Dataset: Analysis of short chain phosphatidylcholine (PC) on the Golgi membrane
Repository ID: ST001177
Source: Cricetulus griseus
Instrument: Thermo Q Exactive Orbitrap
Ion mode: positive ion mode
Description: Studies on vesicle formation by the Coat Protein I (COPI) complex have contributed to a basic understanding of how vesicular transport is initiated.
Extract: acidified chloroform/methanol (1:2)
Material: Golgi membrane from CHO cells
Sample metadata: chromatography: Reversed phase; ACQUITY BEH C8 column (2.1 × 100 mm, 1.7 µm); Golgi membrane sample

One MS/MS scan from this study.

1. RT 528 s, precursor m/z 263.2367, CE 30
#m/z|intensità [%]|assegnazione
95.086|100|C7H11+
109.101|88|C8H13+
263.236|81|C18H31O+ precursor
81.070|79|C6H9+
123.117|72|
69.071|56|C5H9+
245.226|49|C18H29+
83.086|47|C6H11+
135.117|42|C10H15+
121.101|41|C9H13+
119.049|41|
149.132|37|C11H17+
57.071|35|C4H9+
164.930|31|
Result: Ion formula C18H31O+; adduct and structure open. (p = 1.00)
